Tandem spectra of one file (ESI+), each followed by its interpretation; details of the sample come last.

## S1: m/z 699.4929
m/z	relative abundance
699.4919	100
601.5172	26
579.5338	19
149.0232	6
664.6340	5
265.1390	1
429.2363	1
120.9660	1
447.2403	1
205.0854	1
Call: Peaks explained: 601.5172 C37H70NaO4+, 579.5338 C35H72NaO4+, 149.0232 C8H5O3+. Likely formula C37H73O8P ([M+Na]+, ion C37H73NaO8P+). Likely class: Glycerophospholipids. Confidence 0.96. It comes off at 575 s.

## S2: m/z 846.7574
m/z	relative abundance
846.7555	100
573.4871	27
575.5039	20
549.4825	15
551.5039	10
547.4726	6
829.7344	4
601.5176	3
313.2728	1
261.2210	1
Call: Fragments: 575.5039 C37H67O4+, 573.4871 C37H65O4+. triacylglycerol; TG 50:3; C53H96O6; [M+NH4]+. Only the total of carbons and double bonds is known. It comes off at 612 s.

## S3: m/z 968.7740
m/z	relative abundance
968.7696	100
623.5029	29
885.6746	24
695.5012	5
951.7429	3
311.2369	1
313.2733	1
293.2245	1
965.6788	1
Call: Peaks explained: 951.7429 C63H99O6+, 695.5012 C47H67O4+, 623.5029 C41H67O4+. Lipid: TG 60:12 (C63H98O6, [M+NH4]+). It comes off at 598 s.

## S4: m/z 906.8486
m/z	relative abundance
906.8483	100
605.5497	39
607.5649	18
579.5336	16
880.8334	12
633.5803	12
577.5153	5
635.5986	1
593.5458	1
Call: Main product ions: 607.5649 C39H75O4+, 605.5497 C39H73O4+, 579.5336 C37H71O4+. Composition C57H112NO6+; not identified further. Likely class: Glycerolipids. Confidence 1.00. It comes off at 660 s.

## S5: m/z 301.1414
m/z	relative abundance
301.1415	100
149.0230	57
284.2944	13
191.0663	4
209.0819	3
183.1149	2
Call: Assigned ions: 209.0819 C11H13O4+, 149.0230 C8H5O3+. Likely formula C16H22O4 ([M+Na]+, ion C16H22NaO4+). Likely class: Benzene and substituted derivatives. Confidence 0.99. It comes off at 811 s.

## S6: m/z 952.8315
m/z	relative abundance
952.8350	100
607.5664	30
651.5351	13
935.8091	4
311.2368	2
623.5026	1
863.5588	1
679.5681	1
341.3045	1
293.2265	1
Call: Peaks explained: 935.8091 C61H107O6+, 651.5351 C43H71O4+, 623.5026 C41H67O4+, 607.5664 C39H75O4+, 311.2368 C22H31O+. triacylglycerol; TG 58:6; C61H106O6; [M+NH4]+. It comes off at 643 s.

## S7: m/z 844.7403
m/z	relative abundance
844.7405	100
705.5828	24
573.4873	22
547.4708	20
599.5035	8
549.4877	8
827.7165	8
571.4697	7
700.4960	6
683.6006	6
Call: triacylglycerol; TG 50:4; C53H94O6; [M+NH4]+. Only the total of carbons and double bonds is known. It comes off at 597 s.

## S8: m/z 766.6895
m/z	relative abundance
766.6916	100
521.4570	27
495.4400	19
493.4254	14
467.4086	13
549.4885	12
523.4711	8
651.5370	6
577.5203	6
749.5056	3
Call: Peaks explained: 521.4570 C33H61O4+, 495.4400 C31H59O4+. triacylglycerol; TG 44:1; C47H88O6; [M+NH4]+. Only the total of carbons and double bonds is known. It comes off at 587 s.

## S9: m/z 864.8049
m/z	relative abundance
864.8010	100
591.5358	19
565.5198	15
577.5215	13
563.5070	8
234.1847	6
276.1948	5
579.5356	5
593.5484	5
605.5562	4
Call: Composition C54H106NO6+; not identified further. Likely class: Glycerolipids. Confidence 1.00. It comes off at 641 s.

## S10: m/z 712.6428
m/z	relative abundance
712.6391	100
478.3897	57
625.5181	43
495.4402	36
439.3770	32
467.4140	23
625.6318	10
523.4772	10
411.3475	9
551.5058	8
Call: Assigned ions: 551.5058 C35H67O4+, 495.4402 C31H59O4+, 439.3770 C27H51O4+, 411.3475 C25H47O4+. Lipid: TG 40:0 (C43H82O6, [M+NH4]+). Sum composition; the individual chains are not resolved. It comes off at 566 s.

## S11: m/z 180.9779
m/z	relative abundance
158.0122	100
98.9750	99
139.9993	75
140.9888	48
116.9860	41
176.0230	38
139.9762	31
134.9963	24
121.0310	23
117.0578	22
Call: Unknown. It comes off at 589 s.

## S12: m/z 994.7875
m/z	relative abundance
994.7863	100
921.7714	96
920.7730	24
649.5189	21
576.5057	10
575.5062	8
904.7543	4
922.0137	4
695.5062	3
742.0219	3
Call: Composition C65H104NO6+; not identified further. Likely class: Glycerolipids. Confidence 1.00. It comes off at 601 s.

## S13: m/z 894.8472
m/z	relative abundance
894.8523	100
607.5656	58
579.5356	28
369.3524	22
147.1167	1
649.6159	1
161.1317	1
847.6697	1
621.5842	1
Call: Lipid: TG 53:0 (C56H108O6, [M+NH4]+). Sum composition; the individual chains are not resolved. It comes off at 668 s.

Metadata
Run type: pooled QC
Title: Metabolomics Workbench ST000682 - GNPS - Retinal tissue knockout to study efflux of cholesterol (AGCA1/G1 double KO - TY and LysM cre) - part II
Repository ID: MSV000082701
